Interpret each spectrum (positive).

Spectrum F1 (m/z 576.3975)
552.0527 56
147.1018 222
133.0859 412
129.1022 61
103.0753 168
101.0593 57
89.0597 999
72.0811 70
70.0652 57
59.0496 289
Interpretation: Likely formula C26H54O12 ([M+NH4]+, ion C26H58NO12+). Class: Organooxygen compounds. (p = 0.96). It comes off at 3.7 min.
Candidates for C26H54O12 [M+NH4]+, with the chance of each: 0.21 COCCOCCOCCOCCOCCOCCOCCOCCOCCOCCOCCOC(C)C | 0.09 CCCOCCOCCOCCOCCOCCOCCOCCOCCOCCOCCOCCOC | 0.04 CCCOCCOCCOCCOCC(COCCOCCOCCOC)OCCOCCOCCOC | 0.66 not listed
Fragment ions: 59.0496 = C3H7O+ | 89.0597 = C4H9O2+ | 101.0593 = C5H9O2+ | 103.0753 = C5H11O2+ | 133.0859 = C6H13O3+ | 147.1018 = C7H15O3+

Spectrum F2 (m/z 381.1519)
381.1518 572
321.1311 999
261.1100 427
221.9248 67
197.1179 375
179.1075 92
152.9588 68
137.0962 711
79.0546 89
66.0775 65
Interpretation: Likely formula C17H26O8 ([M+Na]+, ion C17H26NaO8+). Class: Carboxylic acids and derivatives. (p = 0.98). It comes off at 4.0 min.
Candidates for C17H26O8 [M+Na]+, with the chance of each: 0.07 CCC(=O)C(OC(C)=O)C1OC(C)C(C)C(OC(C)=O)C1OC(C)=O | 0.06 CCC1CC(COC(C)=O)C(OC(C)=O)C(OC(C)=O)C1OC(C)=O | 0.87 not listed
Fragment ions: 79.0546 = C6H7+ | 137.0962 = C9H13O+ | 179.1075 = C11H15O2+ | 197.1179 = C11H17O3+ | 261.1100 = C13H18NaO4+ | 321.1311 = C15H22NaO6+ | 381.1518 = precursor

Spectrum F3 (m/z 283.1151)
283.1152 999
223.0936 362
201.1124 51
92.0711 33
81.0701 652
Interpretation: Likely formula C12H20O6 ([M+Na]+, ion C12H20NaO6+). Class: Carboxylic acids and derivatives. (p = 1.00). It comes off at 4.1 min.
Candidates for C12H20O6 [M+Na]+, with the chance of each: 0.12 2,2-bis(acetyloxymethyl)butyl acetate, CCC(COC(C)=O)(COC(C)=O)COC(C)=O | 0.11 4,6-diacetyloxyhexyl acetate, CC(=O)OCCCC(CCOC(C)=O)OC(C)=O | 0.03 4,5-diacetyloxyhexyl acetate, CC(=O)OCCCC(OC(C)=O)C(C)OC(C)=O | 0.74 not listed
Fragment ions: 81.0701 = C6H9+ | 201.1124 = C10H17O4+ | 223.0936 = C10H16NaO4+ | 283.1152 = precursor

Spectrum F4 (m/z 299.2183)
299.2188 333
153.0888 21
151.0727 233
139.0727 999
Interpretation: Likely formula C13H26N6O2 ([M+H]+, ion C13H27N6O2+). Class: Triazines. (p = 0.98). It comes off at 4.1 min.
Candidates for C13H26N6O2 [M+H]+, with the chance of each: 0.42 2-N,4-N-bis(butoxymethyl)-1,3,5-triazine-2,4,6-triamine, CCCCOCNc1nc(N)nc(NCOCCCC)n1 | 0.22 2-N,2-N-bis(butoxymethyl)-1,3,5-triazine-2,4,6-triamine, CCCCOCN(COCCCC)c1nc(N)nc(N)n1 | 0.36 not listed

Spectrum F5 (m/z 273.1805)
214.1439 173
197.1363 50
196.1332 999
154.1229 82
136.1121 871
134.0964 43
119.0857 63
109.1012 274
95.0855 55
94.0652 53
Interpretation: Likely formula C13H21NO4 ([M+NH4]+, ion C13H25N2O4+). (p = 0.97). It comes off at 4.4 min.
Fragment ions: 94.0652 = C6H8N+ | 95.0855 = C7H11+ | 109.1012 = C8H13+ | 119.0857 = C9H11+ | 134.0964 = C9H12N+ | 136.1121 = C9H14N+ | 154.1229 = C9H16NO+ | 196.1332 = C11H18NO2+ | 214.1439 = C11H20NO3+

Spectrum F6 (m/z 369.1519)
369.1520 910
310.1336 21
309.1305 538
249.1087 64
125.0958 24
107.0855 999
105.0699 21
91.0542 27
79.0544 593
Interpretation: Likely formula C16H26O8 ([M+Na]+, ion C16H26NaO8+). Class: Carboxylic acids and derivatives. (p = 0.97). It comes off at 4.5 min.
Candidates for C16H26O8 [M+Na]+, with the chance of each: 0.36 3,6,8-triacetyloxyoctyl acetate, CC(=O)OCCC(CCC(CCOC(C)=O)OC(C)=O)OC(C)=O | 0.07 [6-acetyloxy-2,5-bis(acetyloxymethyl)hexyl] acetate, CC(=O)OCC(CCC(COC(C)=O)COC(C)=O)COC(C)=O | 0.06 (3,5,6-triacetyloxy-2-methylheptyl) acetate, CC(=O)OCC(C)C(CC(OC(C)=O)C(C)OC(C)=O)OC(C)=O | 0.51 not listed
Fragment ions: 79.0544 = C6H7+ | 107.0855 = C8H11+ | 249.1087 = C12H18NaO4+ | 309.1305 = C14H22NaO6+ | 369.1520 = precursor

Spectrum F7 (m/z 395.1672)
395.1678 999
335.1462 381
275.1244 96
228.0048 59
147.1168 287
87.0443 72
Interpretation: The ion is C18H28NaO8+. (p = 0.92). It comes off at 4.5 min.
Fragment ions: 87.0443 = C4H7O2+ | 147.1168 = C11H15+ | 275.1244 = C14H20NaO4+ | 335.1462 = C16H24NaO6+ | 395.1678 = precursor

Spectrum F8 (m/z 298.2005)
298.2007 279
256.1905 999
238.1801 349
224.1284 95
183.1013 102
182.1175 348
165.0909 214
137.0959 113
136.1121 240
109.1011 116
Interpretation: Tentative composition C16H28NO4+. (p = 0.81). It comes off at 4.8 min.
Fragment ions: 109.1011 = C8H13+ | 136.1121 = C9H14N+ | 137.0959 = C9H13O+ | 165.0909 = C10H13O2+ | 182.1175 = C10H16NO2+ | 183.1013 = C10H15O3+ | 224.1284 = C12H18NO3+ | 238.1801 = C14H24NO2+ | 256.1905 = C14H26NO3+ | 298.2007 = precursor

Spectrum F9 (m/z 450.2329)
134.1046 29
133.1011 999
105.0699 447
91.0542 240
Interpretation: Tentative composition C20H36NO10+. This ion alone may not settle the call. (p = 0.80). It comes off at 4.8 min.
Fragment ions: 91.0542 = C7H7+ | 105.0699 = C8H9+ | 133.1011 = C10H13+

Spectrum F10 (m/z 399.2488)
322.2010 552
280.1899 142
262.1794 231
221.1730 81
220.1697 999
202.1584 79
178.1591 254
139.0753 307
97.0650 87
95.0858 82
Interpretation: Likely formula C20H31NO6 ([M+NH4]+, ion C20H35N2O6+). This ion alone may not settle the call. (p = 0.92). It comes off at 5.0 min.
Fragment ions: 95.0858 = C7H11+ | 97.0650 = C6H9O+ | 139.0753 = C8H11O2+ | 178.1591 = C12H20N+ | 202.1584 = C14H20N+ | 220.1697 = C14H22NO+ | 262.1794 = C16H24NO2+ | 280.1899 = C16H26NO3+ | 322.2010 = C18H28NO4+

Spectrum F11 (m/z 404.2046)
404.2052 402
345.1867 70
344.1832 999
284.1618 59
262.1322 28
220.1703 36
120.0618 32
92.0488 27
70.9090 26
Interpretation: Likely formula C20H31NO6 ([M+Na]+, ion C20H31NNaO6+). (p = 0.99). It comes off at 5.0 min.
Fragment ions: 284.1618 = C16H23NNaO2+ | 344.1832 = C18H27NNaO4+ | 404.2052 = precursor

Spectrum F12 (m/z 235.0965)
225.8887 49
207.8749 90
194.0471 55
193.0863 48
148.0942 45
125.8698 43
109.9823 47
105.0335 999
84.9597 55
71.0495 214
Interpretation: The ion is C13H15O4+. (p = 0.99). It comes off at 5.0 min.
Fragment ions: 71.0495 = C4H7O+ | 105.0335 = C7H5O+ | 193.0863 = C11H13O3+

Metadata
Organism: Mus musculus
Instrument: Q Exactive
Preparation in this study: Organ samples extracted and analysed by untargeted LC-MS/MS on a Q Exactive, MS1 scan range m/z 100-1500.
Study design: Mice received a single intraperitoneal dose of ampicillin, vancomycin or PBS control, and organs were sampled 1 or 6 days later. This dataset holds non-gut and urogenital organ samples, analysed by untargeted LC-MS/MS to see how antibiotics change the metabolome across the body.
Sex: female
Material: brain
Data set: ABX 3D Mouse Plates 22-28
